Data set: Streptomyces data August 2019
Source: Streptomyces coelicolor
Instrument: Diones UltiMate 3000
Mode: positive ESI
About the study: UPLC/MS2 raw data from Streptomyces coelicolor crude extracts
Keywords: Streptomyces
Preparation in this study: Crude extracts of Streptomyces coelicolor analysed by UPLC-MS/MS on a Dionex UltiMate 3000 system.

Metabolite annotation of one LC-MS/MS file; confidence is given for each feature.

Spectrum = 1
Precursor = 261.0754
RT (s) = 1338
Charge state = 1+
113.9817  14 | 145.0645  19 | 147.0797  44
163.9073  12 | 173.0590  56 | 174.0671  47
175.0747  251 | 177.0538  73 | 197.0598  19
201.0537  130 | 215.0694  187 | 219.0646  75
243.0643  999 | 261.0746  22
Ion C14H13O5+, likely [M+H]+ of C14H12O5; structure open. (p = 0.98).
Ranked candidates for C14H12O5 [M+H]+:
- O=C1CC(O)Cc2cc3cc(O)cc(O)c3c(O)c21 (in silico), p=12%
- CC(=O)c1c(O)cccc1Cc1cc(O)cc(=O)o1 (in silico), p=4%
- none of these, p=84%
Assigned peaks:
- 261.0746 C14H13O5+ precursor
- 243.0643 C14H11O4+ (H2O lost)
- 219.0646 C12H11O4+ (C2H2O lost)
- 215.0694 C13H11O3+ (CH2O2 lost)
- 201.0537 C12H9O3+ (C2H4O2 lost)
- 177.0538 C10H9O3+ (C4H4O2 lost)
- 175.0747 C11H11O2+ (C3H2O3 lost)
- 173.0590 C11H9O2+ (C3H4O3 lost)
- 147.0797 C10H11O+

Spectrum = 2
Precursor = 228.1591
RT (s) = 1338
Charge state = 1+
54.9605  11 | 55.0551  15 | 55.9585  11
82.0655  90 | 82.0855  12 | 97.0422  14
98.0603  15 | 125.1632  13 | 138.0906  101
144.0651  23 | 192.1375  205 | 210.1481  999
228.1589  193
Ion C12H22NO3+, likely [M+H]+ of C12H21NO3; structure open. (p = 0.89).
Assigned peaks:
- 228.1589 C12H22NO3+ precursor
- 210.1481 C12H20NO2+ (H2O lost)
- 192.1375 C12H18NO+ (2 H2O lost)
- 138.0906 C8H12NO+ (C4H10O2 lost)
- 82.0655 C5H8N+

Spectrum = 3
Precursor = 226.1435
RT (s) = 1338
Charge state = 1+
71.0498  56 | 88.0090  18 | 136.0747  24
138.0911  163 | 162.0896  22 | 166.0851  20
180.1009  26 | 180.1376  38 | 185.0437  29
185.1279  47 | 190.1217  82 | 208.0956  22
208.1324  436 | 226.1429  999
Ion C12H20NO3+, likely [M+H]+ of C12H19NO3; structure open. (p = 0.96).
Assigned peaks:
- 226.1429 C12H20NO3+ precursor
- 208.1324 C12H18NO2+ (H2O lost)
- 190.1217 C12H16NO+ (2 H2O lost)
- 180.1376 C11H18NO+ (CH2O2 lost)
- 180.1009 C10H14NO2+ (C2H6O lost)
- 166.0851 C9H12NO2+ (C3H8O lost)
- 138.0911 C8H12NO+ (C4H8O2 lost)
- 136.0747 C8H10NO+ (C4H10O2 lost)
- 71.0498 C4H7O+

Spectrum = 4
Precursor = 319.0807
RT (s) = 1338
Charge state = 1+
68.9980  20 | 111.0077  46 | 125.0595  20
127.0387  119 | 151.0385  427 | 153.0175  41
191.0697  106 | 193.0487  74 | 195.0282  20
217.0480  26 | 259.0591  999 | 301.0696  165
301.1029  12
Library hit: Octoketide 4b; C16H14O7; [M+H]+; Cc1cc(O)cc2c1C(=O)CC(O)(Cc1cc(=O)cc(O)o1)O2.
Assigned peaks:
- 301.0696 C16H13O6+ (H2O lost)
- 259.0591 C14H11O5+ (C2H4O2 lost)
- 217.0480 C12H9O4+
- 195.0282 C9H7O5+
- 193.0487 C10H9O4+ (*C1(O)CC(=O)c2c(C)cc(O)cc2O1)
- 191.0697 C11H11O3+
- 153.0175 C7H5O4+
- 151.0385 C8H7O3+
- 127.0387 C6H7O3+ (*Cc1cc(=O)cc(O)o1)
- 125.0595 C7H9O2+
- 111.0077 C5H3O3+ (*c1cc(=O)cc(O)o1)
- 68.9980 C3HO2+

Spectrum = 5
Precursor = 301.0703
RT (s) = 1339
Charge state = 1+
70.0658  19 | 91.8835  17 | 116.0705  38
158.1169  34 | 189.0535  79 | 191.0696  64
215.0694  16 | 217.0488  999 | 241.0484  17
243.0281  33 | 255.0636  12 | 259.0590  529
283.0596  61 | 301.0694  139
The ion is C16H13O6+. (p = 1.00).
Assigned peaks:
- 301.0694 C16H13O6+ precursor
- 283.0596 C16H11O5+ (H2O lost)
- 259.0590 C14H11O5+ (C2H2O lost)
- 217.0488 C12H9O4+ (C4H4O2 lost)
- 189.0535 C11H9O3+

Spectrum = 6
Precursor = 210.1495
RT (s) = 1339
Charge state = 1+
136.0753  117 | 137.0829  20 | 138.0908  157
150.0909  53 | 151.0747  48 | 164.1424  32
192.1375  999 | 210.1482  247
The ion is C12H20NO2+. (p = 1.00).
Assigned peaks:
- 210.1482 C12H20NO2+ precursor
- 192.1375 C12H18NO+ (H2O lost)
- 151.0747 C9H11O2+ (C3H9N lost)
- 150.0909 C9H12NO+ (C3H8O lost)
- 138.0908 C8H12NO+ (C4H8O lost)
- 136.0753 C8H10NO+ (C4H10O lost)

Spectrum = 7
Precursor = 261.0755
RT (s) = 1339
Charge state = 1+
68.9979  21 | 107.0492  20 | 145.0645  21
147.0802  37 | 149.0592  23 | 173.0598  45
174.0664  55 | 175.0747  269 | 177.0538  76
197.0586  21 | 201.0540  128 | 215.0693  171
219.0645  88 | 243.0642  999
Ion C14H13O5+, likely [M+H]+ of C14H12O5; structure open. (p = 0.98).
Ranked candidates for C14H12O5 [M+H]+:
- O=C1CC(O)Cc2cc3cc(O)cc(O)c3c(O)c21 (in silico), p=12%
- CC(=O)c1c(O)cccc1Cc1cc(O)cc(=O)o1 (in silico), p=4%
- none of these, p=84%
Assigned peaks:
- 243.0642 C14H11O4+ (H2O lost)
- 219.0645 C12H11O4+ (C2H2O lost)
- 215.0693 C13H11O3+ (CH2O2 lost)
- 201.0540 C12H9O3+ (C2H4O2 lost)
- 177.0538 C10H9O3+ (C4H4O2 lost)
- 175.0747 C11H11O2+ (C3H2O3 lost)
- 173.0598 C11H9O2+ (C3H4O3 lost)

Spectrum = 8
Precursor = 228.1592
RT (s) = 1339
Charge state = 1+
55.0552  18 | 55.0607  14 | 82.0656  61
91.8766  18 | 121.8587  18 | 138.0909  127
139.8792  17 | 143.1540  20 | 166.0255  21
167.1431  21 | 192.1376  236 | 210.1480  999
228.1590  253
Ion C12H22NO3+, likely [M+H]+ of C12H21NO3; structure open. (p = 0.89).
Assigned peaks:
- 228.1590 C12H22NO3+ precursor
- 210.1480 C12H20NO2+ (H2O lost)
- 192.1376 C12H18NO+ (2 H2O lost)
- 138.0909 C8H12NO+ (C4H10O2 lost)
- 82.0656 C5H8N+

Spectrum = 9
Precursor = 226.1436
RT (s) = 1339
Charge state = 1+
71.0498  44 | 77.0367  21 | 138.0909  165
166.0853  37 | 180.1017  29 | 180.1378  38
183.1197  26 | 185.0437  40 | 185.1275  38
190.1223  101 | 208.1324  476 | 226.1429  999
Ion C12H20NO3+, likely [M+H]+ of C12H19NO3; structure open. (p = 0.96).
Assigned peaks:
- 226.1429 C12H20NO3+ precursor
- 208.1324 C12H18NO2+ (H2O lost)
- 190.1223 C12H16NO+ (2 H2O lost)
- 180.1378 C11H18NO+ (CH2O2 lost)
- 180.1017 C10H14NO2+ (C2H6O lost)
- 166.0853 C9H12NO2+ (C3H8O lost)
- 138.0909 C8H12NO+ (C4H8O2 lost)
- 71.0498 C4H7O+

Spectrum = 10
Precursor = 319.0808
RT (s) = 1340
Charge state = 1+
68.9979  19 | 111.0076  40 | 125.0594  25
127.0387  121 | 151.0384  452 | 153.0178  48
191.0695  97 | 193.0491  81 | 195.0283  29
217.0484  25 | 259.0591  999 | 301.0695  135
Level 2: Octoketide 4b | C16H14O7 | [M+H]+ | Cc1cc(O)cc2c1C(=O)CC(O)(Cc1cc(=O)cc(O)o1)O2. (Organoheterocyclic compounds / Benzopyrans).
Assigned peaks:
- 301.0695 C16H13O6+ (H2O lost)
- 259.0591 C14H11O5+ (C2H4O2 lost)
- 217.0484 C12H9O4+
- 195.0283 C9H7O5+
- 193.0491 C10H9O4+ (*C1(O)CC(=O)c2c(C)cc(O)cc2O1)
- 191.0695 C11H11O3+
- 153.0178 C7H5O4+
- 151.0384 C8H7O3+
- 127.0387 C6H7O3+ (*Cc1cc(=O)cc(O)o1)
- 125.0594 C7H9O2+
- 111.0076 C5H3O3+ (*c1cc(=O)cc(O)o1)
- 68.9979 C3HO2+

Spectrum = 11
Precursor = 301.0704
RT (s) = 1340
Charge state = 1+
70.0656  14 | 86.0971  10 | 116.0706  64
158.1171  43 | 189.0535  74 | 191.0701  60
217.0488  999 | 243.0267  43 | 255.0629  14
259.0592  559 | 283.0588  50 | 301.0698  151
The ion is C16H13O6+. (p = 1.00).
Assigned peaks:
- 301.0698 C16H13O6+ precursor
- 283.0588 C16H11O5+ (H2O lost)
- 259.0592 C14H11O5+ (C2H2O lost)
- 243.0267 C13H7O5+ (C3H6O lost)
- 217.0488 C12H9O4+ (C4H4O2 lost)
- 189.0535 C11H9O3+

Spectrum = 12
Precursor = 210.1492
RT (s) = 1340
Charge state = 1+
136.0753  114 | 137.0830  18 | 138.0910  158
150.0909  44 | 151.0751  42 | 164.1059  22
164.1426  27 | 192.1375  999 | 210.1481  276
The ion is C12H20NO2+. (p = 1.00).
Assigned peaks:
- 210.1481 C12H20NO2+ precursor
- 192.1375 C12H18NO+ (H2O lost)
- 151.0751 C9H11O2+ (C3H9N lost)
- 150.0909 C9H12NO+ (C3H8O lost)
- 138.0910 C8H12NO+ (C4H8O lost)
- 136.0753 C8H10NO+ (C4H10O lost)
